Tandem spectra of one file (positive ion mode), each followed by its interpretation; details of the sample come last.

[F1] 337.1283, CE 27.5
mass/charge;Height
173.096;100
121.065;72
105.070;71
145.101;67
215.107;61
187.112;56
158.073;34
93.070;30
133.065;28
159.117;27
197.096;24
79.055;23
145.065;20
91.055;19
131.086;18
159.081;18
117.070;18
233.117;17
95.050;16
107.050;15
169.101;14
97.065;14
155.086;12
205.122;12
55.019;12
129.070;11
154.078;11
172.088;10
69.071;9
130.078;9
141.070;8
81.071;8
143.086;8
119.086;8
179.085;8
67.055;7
Ion C17H21O7+, likely [M+H]+ of C17H20O7; structure open. (p = 0.80).
Peaks: m/z 233.117 C14H17O3+; m/z 215.107 C14H15O2+; m/z 205.122 C13H17O2+; m/z 197.096 C14H13O+; m/z 187.112 C13H15O+; m/z 179.085 C14H11+; m/z 173.096 C12H13O+; m/z 172.088 C12H12O+•; m/z 169.101 C13H13+; m/z 159.117 C12H15+; m/z 159.081 C11H11O+; m/z 158.073 C11H10O+•; m/z 155.086 C12H11+; m/z 154.078 C12H10+•; m/z 145.101 C11H13+; m/z 145.065 C10H9O+; m/z 143.086 C11H11+; m/z 141.070 C11H9+; m/z 133.065 C9H9O+; m/z 131.086 C10H11+; m/z 129.070 C10H9+; m/z 121.065 C8H9O+; m/z 119.086 C9H11+; m/z 117.070 C9H9+; m/z 107.050 C7H7O+; m/z 105.070 C8H9+; m/z 97.065 C6H9O+; m/z 95.050 C6H7O+; m/z 93.070 C7H9+; m/z 91.055 C7H7+; m/z 81.071 C6H9+; m/z 79.055 C6H7+; m/z 69.071 C5H9+; m/z 67.055 C5H7+; m/z 55.019 C3H3O+

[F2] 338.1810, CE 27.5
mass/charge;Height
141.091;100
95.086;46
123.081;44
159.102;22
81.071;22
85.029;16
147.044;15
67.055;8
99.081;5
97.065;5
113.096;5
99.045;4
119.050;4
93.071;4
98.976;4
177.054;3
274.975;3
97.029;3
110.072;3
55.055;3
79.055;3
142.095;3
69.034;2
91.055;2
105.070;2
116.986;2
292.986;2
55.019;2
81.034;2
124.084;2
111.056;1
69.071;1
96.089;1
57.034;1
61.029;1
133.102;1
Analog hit: [(2S,3R,4S,5S,6R)-3,4,5-trihydroxy-6-(hydroxymethyl)oxan-2-yl] (2E,6E)-8-hydroxy-2,6-dimethylocta-2,6-dienoate | CC(=CCO)CCC=C(C)C(=O)OC1OC(CO)C(O)C(O)C1O | [M+NH4]+ | delta -26.0157 | -C2H2. Likely C14H24O8, observed as [M+NH4]+. The formula is firmer than the structure.
Peaks: m/z 159.102 C8H15O3+; m/z 141.091 C8H13O2+; m/z 123.081 C8H11O+; m/z 113.096 C7H13O+; m/z 105.070 C8H9+; m/z 99.045 C5H7O2+; m/z 97.065 C6H9O+; m/z 97.029 C5H5O2+; m/z 95.086 C7H11+; m/z 93.071 C7H9+; m/z 91.055 C7H7+; m/z 85.029 C4H5O2+; m/z 81.071 C6H9+; m/z 81.034 C5H5O+; m/z 79.055 C6H7+; m/z 69.071 C5H9+; m/z 69.034 C4H5O+; m/z 67.055 C5H7+; m/z 61.029 C2H5O2+; m/z 57.034 C3H5O+; m/z 55.055 C4H7+; m/z 55.019 C3H3O+

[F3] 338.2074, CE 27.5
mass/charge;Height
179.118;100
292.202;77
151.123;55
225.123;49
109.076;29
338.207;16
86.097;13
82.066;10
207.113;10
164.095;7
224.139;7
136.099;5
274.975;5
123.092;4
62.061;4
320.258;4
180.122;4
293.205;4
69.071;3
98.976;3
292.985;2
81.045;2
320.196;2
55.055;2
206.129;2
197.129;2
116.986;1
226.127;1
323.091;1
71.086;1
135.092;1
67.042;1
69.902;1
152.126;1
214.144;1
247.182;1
Ion C17H28N3O4+, likely [M+H]+ of C17H27N3O4; structure open. Class: Carboxylic acids and derivatives. (p = 0.92).
Peaks: m/z 338.207 C17H28N3O4+ precursor; m/z 292.202 C16H26N3O2+ (CH2O2 lost); m/z 225.123 C11H17N2O3+; m/z 224.139 C11H18N3O2+; m/z 207.113 C11H15N2O2+; m/z 179.118 C10H15N2O+; m/z 151.123 C9H15N2+; m/z 123.092 C7H11N2+; m/z 109.076 C6H9N2+; m/z 86.097 C5H12N+; m/z 82.066 C5H8N+; m/z 62.061 C2H8NO+

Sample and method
Study organism: Rostellularia procumbens
Instrument: Q Exactive
Project: Reference metabolome of Rostellularia procumbens, several tissues, redundant spectra removed
